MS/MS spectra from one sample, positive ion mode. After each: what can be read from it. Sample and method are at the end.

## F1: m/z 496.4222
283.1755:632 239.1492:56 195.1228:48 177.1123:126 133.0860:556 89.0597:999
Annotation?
Likely formula C26H54O7 ([M+NH4]+, ion C26H58NO7+). Likely class: Organooxygen compounds. It comes off at 12.1 min.
Chance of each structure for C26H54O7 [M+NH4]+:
  30% 3,6,9,12,15,18-Hexaoxadotriacontan-1-ol, CCCCCCCCCCCCCCOCCOCCOCCOCCOCCOCCO
  7% CCCCCCCCCCCCC(C)OCCOCCOCCOCCOCCOCCO (in silico)
  63% not listed
Assigned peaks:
  283.1755: C12H27O7+
  239.1492: C10H23O6+
  195.1228: C8H19O5+

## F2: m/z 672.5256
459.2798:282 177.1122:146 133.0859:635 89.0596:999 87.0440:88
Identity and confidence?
Likely formula C34H70O11 ([M+NH4]+, ion C34H74NO11+). Likely class: Organooxygen compounds. It comes off at 12.1 min.
Chance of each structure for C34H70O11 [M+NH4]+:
  28% CCCCCCCCCCCCCCOCCOCCOCCOCCOCCOCCOCCOCCOCCOCCO
  5% CCCCCCCCCCCCC(C)OCCOCCOCCOCCOCCOCCOCCOCCOCCOCCO (in silico)
  67% not listed
Assigned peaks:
  459.2798: C20H43O11+
  177.1122: C8H17O4+
  89.0596: C4H9O2+
  87.0440: C4H7O2+

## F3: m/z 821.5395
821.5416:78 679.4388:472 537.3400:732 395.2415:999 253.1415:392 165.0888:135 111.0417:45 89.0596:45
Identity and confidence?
No annotation. It comes off at 12.1 min.

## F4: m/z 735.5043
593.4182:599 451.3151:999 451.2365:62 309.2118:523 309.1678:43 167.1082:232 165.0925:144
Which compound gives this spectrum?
No confident match or formula. It comes off at 12.2 min.

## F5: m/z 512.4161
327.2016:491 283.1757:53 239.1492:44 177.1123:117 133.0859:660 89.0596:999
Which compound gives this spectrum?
Likely formula C26H54O8 ([M+NH4]+, ion C26H58NO8+). Likely class: Organooxygen compounds. It comes off at 12.2 min.
Chance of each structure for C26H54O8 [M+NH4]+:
  30% Dodecylheptaglycol, CCCCCCCCCCCCOCCOCCOCCOCCOCCOCCOCCO
  5% CCCCCCCCCCC(C)OCCOCCOCCOCCOCCOCCOCCO (in silico)
  65% not listed
Assigned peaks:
  327.2016: C14H31O8+ loss of C12H27N
  283.1757: C12H27O7+
  239.1492: C10H23O6+
  177.1123: C8H17O4+
  89.0596: C4H9O2+

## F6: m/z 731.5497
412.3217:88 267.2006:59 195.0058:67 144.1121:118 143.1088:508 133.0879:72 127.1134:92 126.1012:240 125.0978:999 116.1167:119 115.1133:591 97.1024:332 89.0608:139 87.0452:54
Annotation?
Not annotated. It comes off at 12.2 min.

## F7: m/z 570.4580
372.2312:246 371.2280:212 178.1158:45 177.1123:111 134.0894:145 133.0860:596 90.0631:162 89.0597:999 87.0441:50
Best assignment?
Likely formula C29H60O9 ([M+NH4]+, ion C29H64NO9+). Likely class: Organooxygen compounds. It comes off at 12.2 min.
Chance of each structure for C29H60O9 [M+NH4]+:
  26% CCCCCCCCCCCC(C)OCCOCCOCCOCCOCCOCCOCCOCCO
  14% CCCCCCCCCCCCCOCCOCCOCCOCCOCCOCCOCCOCCO
  4% CCCCCCCCCCC(CC)OCCOCCOCCOCCOCCOCCOCCOCCO (in silico)
  3% CCCCCCC(CCCCCC)OCCOCCOCCOCCOCCOCCOCCOCCO (in silico)
  53% not listed
Assigned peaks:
  371.2280: C16H35O9+ loss of C13H29N
  177.1123: C8H17O4+
  89.0597: C4H9O2+
  87.0441: C4H7O2+

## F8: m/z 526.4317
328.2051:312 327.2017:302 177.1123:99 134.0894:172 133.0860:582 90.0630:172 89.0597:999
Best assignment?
Likely formula C27H56O8 ([M+NH4]+, ion C27H60NO8+). Likely class: Organooxygen compounds. It comes off at 12.2 min.
Chance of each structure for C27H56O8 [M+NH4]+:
  18% CCCCCCCCCCCCCOCCOCCOCCOCCOCCOCCOCCO
  6% CCCCCCCCCCCC(C)OCCOCCOCCOCCOCCOCCOCCO (in silico)
  76% not listed
Assigned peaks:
  327.2017: C14H31O8+ loss of C13H29N

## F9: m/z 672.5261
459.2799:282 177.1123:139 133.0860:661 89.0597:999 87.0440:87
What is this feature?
Likely formula C34H70O11 ([M+NH4]+, ion C34H74NO11+). Likely class: Organooxygen compounds. It comes off at 12.2 min.
Chance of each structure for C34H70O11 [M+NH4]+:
  28% CCCCCCCCCCCCCCOCCOCCOCCOCCOCCOCCOCCOCCOCCOCCO
  5% CCCCCCCCCCCCC(C)OCCOCCOCCOCCOCCOCCOCCOCCOCCOCCO (in silico)
  67% not listed
Assigned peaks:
  459.2799: C20H43O11+
  177.1123: C8H17O4+
  89.0597: C4H9O2+
  87.0440: C4H7O2+

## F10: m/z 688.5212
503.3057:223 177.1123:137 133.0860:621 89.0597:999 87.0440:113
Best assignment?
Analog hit: Polidocanol | CCCCCCCCCCCCOCCOCCOCCOCCOCCOCCOCCOCCOCCO | [M+NH4]+ | delta +88.0524 | +C4H8O2. That gives C34H70O12 ([M+NH4]+). The link is tentative. It comes off at 12.2 min.
Assigned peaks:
  503.3057: C22H47O12+ loss of C12H27N
  177.1123: C8H17O4+
  89.0597: C4H9O2+
  87.0440: C4H7O2+

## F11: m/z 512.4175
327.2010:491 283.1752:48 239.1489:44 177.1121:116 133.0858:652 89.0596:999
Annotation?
Likely formula C26H54O8 ([M+NH4]+, ion C26H58NO8+). Likely class: Organooxygen compounds. It comes off at 12.3 min.
Chance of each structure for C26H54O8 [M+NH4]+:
  30% Dodecylheptaglycol, CCCCCCCCCCCCOCCOCCOCCOCCOCCOCCOCCO
  5% CCCCCCCCCCC(C)OCCOCCOCCOCCOCCOCCOCCO (in silico)
  65% not listed
Assigned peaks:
  327.2010: C14H31O8+ loss of C12H27N
  283.1752: C12H27O7+
  239.1489: C10H23O6+
  177.1121: C8H17O4+
  89.0596: C4H9O2+

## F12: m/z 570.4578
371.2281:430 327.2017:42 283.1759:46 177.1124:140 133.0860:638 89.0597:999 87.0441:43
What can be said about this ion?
Likely formula C29H60O9 ([M+NH4]+, ion C29H64NO9+). Likely class: Organooxygen compounds. It comes off at 12.3 min.
Chance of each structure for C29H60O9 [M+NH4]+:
  26% CCCCCCCCCCCC(C)OCCOCCOCCOCCOCCOCCOCCOCCO
  14% CCCCCCCCCCCCCOCCOCCOCCOCCOCCOCCOCCOCCO
  4% CCCCCCCCCCC(CC)OCCOCCOCCOCCOCCOCCOCCOCCO (in silico)
  3% CCCCCCC(CCCCCC)OCCOCCOCCOCCOCCOCCOCCOCCO (in silico)
  53% not listed
Assigned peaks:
  371.2281: C16H35O9+ loss of C13H29N
  327.2017: C14H31O8+
  283.1759: C12H27O7+
  177.1124: C8H17O4+
  89.0597: C4H9O2+
  87.0441: C4H7O2+

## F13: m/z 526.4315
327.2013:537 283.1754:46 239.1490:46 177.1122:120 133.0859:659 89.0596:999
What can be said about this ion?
Likely formula C27H56O8 ([M+NH4]+, ion C27H60NO8+). Likely class: Organooxygen compounds. It comes off at 12.3 min.
Chance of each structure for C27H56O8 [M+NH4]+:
  19% CCCCCCCCCCCCCOCCOCCOCCOCCOCCOCCOCCO
  10% CCCCCCCCCCCC(C)OCCOCCOCCOCCOCCOCCOCCO (in silico)
  71% not listed
Assigned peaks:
  327.2013: C14H31O8+ loss of C13H29N
  283.1754: C12H27O7+
  239.1490: C10H23O6+

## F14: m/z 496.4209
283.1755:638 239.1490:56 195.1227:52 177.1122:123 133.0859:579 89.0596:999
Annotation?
Likely formula C26H54O7 ([M+NH4]+, ion C26H58NO7+). Likely class: Organooxygen compounds. It comes off at 12.3 min.
Chance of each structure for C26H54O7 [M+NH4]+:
  30% 3,6,9,12,15,18-Hexaoxadotriacontan-1-ol, CCCCCCCCCCCCCCOCCOCCOCCOCCOCCOCCO
  7% CCCCCCCCCCCCC(C)OCCOCCOCCOCCOCCOCCO (in silico)
  63% not listed
Assigned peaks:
  283.1755: C12H27O7+
  239.1490: C10H23O6+
  195.1227: C8H19O5+

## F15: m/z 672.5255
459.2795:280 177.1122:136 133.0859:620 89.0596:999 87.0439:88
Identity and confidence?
Likely formula C34H70O11 ([M+NH4]+, ion C34H74NO11+). Likely class: Organooxygen compounds. It comes off at 12.3 min.
Chance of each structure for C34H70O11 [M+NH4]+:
  28% CCCCCCCCCCCCCCOCCOCCOCCOCCOCCOCCOCCOCCOCCOCCO
  5% CCCCCCCCCCCCC(C)OCCOCCOCCOCCOCCOCCOCCOCCOCCOCCO (in silico)
  67% not listed
Assigned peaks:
  459.2795: C20H43O11+
  177.1122: C8H17O4+
  89.0596: C4H9O2+
  87.0439: C4H7O2+

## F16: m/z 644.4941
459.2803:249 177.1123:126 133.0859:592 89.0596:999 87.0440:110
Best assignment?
Likely formula C32H66O11 ([M+NH4]+, ion C32H70NO11+). Likely class: Organooxygen compounds. It comes off at 12.3 min.
Chance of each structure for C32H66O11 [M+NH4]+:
  37% CCCCCCCCCCCCOCCOCCOCCOCCOCCOCCOCCOCCOCCOCCO
  6% CC(C)CC(C)CC(CC(C)C)OCCOCCOCCOCCOCCOCCOCCOCCOCCOCCO
  4% CCCCCCCCCCC(C)OCCOCCOCCOCCOCCOCCOCCOCCOCCOCCO (in silico)
  53% not listed
Assigned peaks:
  459.2803: C20H43O11+ loss of C12H27N
  177.1123: C8H17O4+
  89.0596: C4H9O2+
  87.0440: C4H7O2+

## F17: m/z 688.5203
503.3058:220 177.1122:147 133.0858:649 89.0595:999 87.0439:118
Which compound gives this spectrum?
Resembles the [M+NH4]+ spectrum of Polidocanol (CCCCCCCCCCCCOCCOCCOCCOCCOCCOCCOCCOCCOCCO, m/z 600.4681); the precursor differs by +C4H8O2. Likely C34H70O12, observed as [M+NH4]+. The scaffold is a hypothesis. It comes off at 12.3 min.
Assigned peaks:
  503.3058: C22H47O12+ loss of C12H27N
  177.1122: C8H17O4+
  89.0595: C4H9O2+
  87.0439: C4H7O2+

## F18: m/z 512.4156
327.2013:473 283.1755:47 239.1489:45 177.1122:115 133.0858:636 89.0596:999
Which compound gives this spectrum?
Likely formula C26H54O8 ([M+NH4]+, ion C26H58NO8+). Likely class: Organooxygen compounds. It comes off at 12.3 min.
Chance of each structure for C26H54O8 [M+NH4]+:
  30% Dodecylheptaglycol, CCCCCCCCCCCCOCCOCCOCCOCCOCCOCCOCCO
  5% CCCCCCCCCCC(C)OCCOCCOCCOCCOCCOCCOCCO (in silico)
  65% not listed
Assigned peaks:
  327.2013: C14H31O8+ loss of C12H27N
  283.1755: C12H27O7+
  239.1489: C10H23O6+
  177.1122: C8H17O4+
  89.0596: C4H9O2+

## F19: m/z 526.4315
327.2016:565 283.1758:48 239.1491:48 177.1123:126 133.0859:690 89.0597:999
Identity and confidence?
Likely formula C27H56O8 ([M+NH4]+, ion C27H60NO8+). Likely class: Organooxygen compounds. It comes off at 12.3 min.
Chance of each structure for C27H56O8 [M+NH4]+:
  19% CCCCCCCCCCCCCOCCOCCOCCOCCOCCOCCOCCO
  10% CCCCCCCCCCCC(C)OCCOCCOCCOCCOCCOCCOCCO (in silico)
  71% not listed
Assigned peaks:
  327.2016: C14H31O8+ loss of C13H29N
  283.1758: C12H27O7+
  239.1491: C10H23O6+

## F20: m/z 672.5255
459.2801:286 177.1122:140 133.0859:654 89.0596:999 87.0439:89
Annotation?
Likely formula C34H70O11 ([M+NH4]+, ion C34H74NO11+). Likely class: Organooxygen compounds. It comes off at 12.3 min.
Chance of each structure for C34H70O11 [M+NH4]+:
  28% CCCCCCCCCCCCCCOCCOCCOCCOCCOCCOCCOCCOCCOCCOCCO
  5% CCCCCCCCCCCCC(C)OCCOCCOCCOCCOCCOCCOCCOCCOCCOCCO (in silico)
  67% not listed
Assigned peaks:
  459.2801: C20H43O11+
  177.1122: C8H17O4+
  89.0596: C4H9O2+
  87.0439: C4H7O2+

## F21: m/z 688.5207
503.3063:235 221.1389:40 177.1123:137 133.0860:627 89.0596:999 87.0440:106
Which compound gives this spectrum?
Level 3: related to the [M+NH4]+ ion of Polidocanol, CCCCCCCCCCCCOCCOCCOCCOCCOCCOCCOCCOCCOCCO, with +C4H8O2 (+88.0524 Da). Ion C34H74NO12+, neutral C34H70O12. The scaffold is a hypothesis. It comes off at 12.4 min.
Assigned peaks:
  503.3063: C22H47O12+ loss of C12H27N
  221.1389: C10H21O5+
  177.1123: C8H17O4+
  89.0596: C4H9O2+
  87.0440: C4H7O2+

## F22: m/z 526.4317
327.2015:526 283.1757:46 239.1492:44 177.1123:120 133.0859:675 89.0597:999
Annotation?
Likely formula C27H56O8 ([M+NH4]+, ion C27H60NO8+). Likely class: Organooxygen compounds. It comes off at 12.5 min.
Chance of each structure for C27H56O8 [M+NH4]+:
  19% CCCCCCCCCCCCCOCCOCCOCCOCCOCCOCCOCCO
  10% CCCCCCCCCCCC(C)OCCOCCOCCOCCOCCOCCOCCO (in silico)
  71% not listed
Assigned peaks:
  327.2015: C14H31O8+ loss of C13H29N
  283.1757: C12H27O7+
  239.1492: C10H23O6+

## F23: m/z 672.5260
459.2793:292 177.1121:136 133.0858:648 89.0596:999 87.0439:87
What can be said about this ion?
Likely formula C34H70O11 ([M+NH4]+, ion C34H74NO11+). Likely class: Organooxygen compounds. It comes off at 12.5 min.
Chance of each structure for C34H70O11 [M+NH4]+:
  28% CCCCCCCCCCCCCCOCCOCCOCCOCCOCCOCCOCCOCCOCCOCCO
  5% CCCCCCCCCCCCC(C)OCCOCCOCCOCCOCCOCCOCCOCCOCCOCCO (in silico)
  67% not listed
Assigned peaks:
  459.2793: C20H43O11+
  177.1121: C8H17O4+
  89.0596: C4H9O2+
  87.0439: C4H7O2+

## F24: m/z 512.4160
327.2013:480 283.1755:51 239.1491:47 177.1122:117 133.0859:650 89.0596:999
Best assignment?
Likely formula C26H54O8 ([M+NH4]+, ion C26H58NO8+). Likely class: Organooxygen compounds. It comes off at 12.5 min.
Chance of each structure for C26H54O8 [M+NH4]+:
  30% Dodecylheptaglycol, CCCCCCCCCCCCOCCOCCOCCOCCOCCOCCOCCO
  5% CCCCCCCCCCC(C)OCCOCCOCCOCCOCCOCCOCCO (in silico)
  65% not listed
Assigned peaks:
  327.2013: C14H31O8+ loss of C12H27N
  283.1755: C12H27O7+
  239.1491: C10H23O6+
  177.1122: C8H17O4+
  89.0596: C4H9O2+

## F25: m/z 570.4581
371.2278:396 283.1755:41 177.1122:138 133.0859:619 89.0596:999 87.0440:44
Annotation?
Likely formula C29H60O9 ([M+NH4]+, ion C29H64NO9+). Likely class: Organooxygen compounds. It comes off at 12.5 min.
Chance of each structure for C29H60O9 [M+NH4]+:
  26% CCCCCCCCCCCC(C)OCCOCCOCCOCCOCCOCCOCCOCCO
  14% CCCCCCCCCCCCCOCCOCCOCCOCCOCCOCCOCCOCCO
  4% CCCCCCCCCCC(CC)OCCOCCOCCOCCOCCOCCOCCOCCO (in silico)
  3% CCCCCCC(CCCCCC)OCCOCCOCCOCCOCCOCCOCCOCCO (in silico)
  53% not listed
Assigned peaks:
  371.2278: C16H35O9+ loss of C13H29N
  283.1755: C12H27O7+
  177.1122: C8H17O4+
  89.0596: C4H9O2+
  87.0440: C4H7O2+

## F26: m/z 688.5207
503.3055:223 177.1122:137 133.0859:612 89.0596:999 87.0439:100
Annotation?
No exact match. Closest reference: Polidocanol, CCCCCCCCCCCCOCCOCCOCCOCCOCCOCCOCCOCCOCCO ([M+NH4]+ 600.4681), shifted by +88.0524 (+C4H8O2). That gives C34H70O12 ([M+NH4]+). The link is tentative. It comes off at 12.5 min.
Assigned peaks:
  503.3055: C22H47O12+ loss of C12H27N
  177.1122: C8H17O4+
  89.0596: C4H9O2+
  87.0439: C4H7O2+

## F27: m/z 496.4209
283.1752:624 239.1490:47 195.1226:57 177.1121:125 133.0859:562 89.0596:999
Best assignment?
Likely formula C26H54O7 ([M+NH4]+, ion C26H58NO7+). Likely class: Organooxygen compounds. It comes off at 12.5 min.
Chance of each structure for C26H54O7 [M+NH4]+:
  30% 3,6,9,12,15,18-Hexaoxadotriacontan-1-ol, CCCCCCCCCCCCCCOCCOCCOCCOCCOCCOCCO
  7% CCCCCCCCCCCCC(C)OCCOCCOCCOCCOCCOCCO (in silico)
  63% not listed
Assigned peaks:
  283.1752: C12H27O7+
  239.1490: C10H23O6+
  195.1226: C8H19O5+

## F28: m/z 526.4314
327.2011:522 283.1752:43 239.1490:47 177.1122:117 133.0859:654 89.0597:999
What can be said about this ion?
Likely formula C27H56O8 ([M+NH4]+, ion C27H60NO8+). Likely class: Organooxygen compounds. It comes off at 12.5 min.
Chance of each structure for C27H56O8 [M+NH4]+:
  19% CCCCCCCCCCCCCOCCOCCOCCOCCOCCOCCOCCO
  10% CCCCCCCCCCCC(C)OCCOCCOCCOCCOCCOCCOCCO (in silico)
  71% not listed
Assigned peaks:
  327.2011: C14H31O8+ loss of C13H29N
  283.1752: C12H27O7+
  239.1490: C10H23O6+

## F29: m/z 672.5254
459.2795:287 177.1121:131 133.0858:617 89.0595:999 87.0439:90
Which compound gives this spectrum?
Likely formula C34H70O11 ([M+NH4]+, ion C34H74NO11+). Likely class: Organooxygen compounds. It comes off at 12.5 min.
Chance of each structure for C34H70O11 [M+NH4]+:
  28% CCCCCCCCCCCCCCOCCOCCOCCOCCOCCOCCOCCOCCOCCOCCO
  5% CCCCCCCCCCCCC(C)OCCOCCOCCOCCOCCOCCOCCOCCOCCOCCO (in silico)
  67% not listed
Assigned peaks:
  459.2795: C20H43O11+
  177.1121: C8H17O4+
  89.0595: C4H9O2+
  87.0439: C4H7O2+

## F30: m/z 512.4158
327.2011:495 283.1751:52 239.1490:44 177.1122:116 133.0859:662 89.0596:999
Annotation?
Likely formula C26H54O8 ([M+NH4]+, ion C26H58NO8+). Likely class: Organooxygen compounds. It comes off at 12.6 min.
Chance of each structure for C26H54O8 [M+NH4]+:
  30% Dodecylheptaglycol, CCCCCCCCCCCCOCCOCCOCCOCCOCCOCCOCCO
  5% CCCCCCCCCCC(C)OCCOCCOCCOCCOCCOCCOCCO (in silico)
  65% not listed
Assigned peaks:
  327.2011: C14H31O8+ loss of C12H27N
  283.1751: C12H27O7+
  239.1490: C10H23O6+
  177.1122: C8H17O4+
  89.0596: C4H9O2+

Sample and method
Source: Escherichia coli
MS platform: Orbitrap ID-X
Study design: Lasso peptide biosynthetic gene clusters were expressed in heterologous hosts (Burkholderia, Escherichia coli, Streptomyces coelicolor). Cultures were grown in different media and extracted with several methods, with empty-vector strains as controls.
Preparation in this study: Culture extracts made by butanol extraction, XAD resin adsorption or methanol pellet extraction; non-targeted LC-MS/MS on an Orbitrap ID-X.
Sample metadata: method: Orbitrap ID-X LC-MS/MS; extract: XAD resin
Study: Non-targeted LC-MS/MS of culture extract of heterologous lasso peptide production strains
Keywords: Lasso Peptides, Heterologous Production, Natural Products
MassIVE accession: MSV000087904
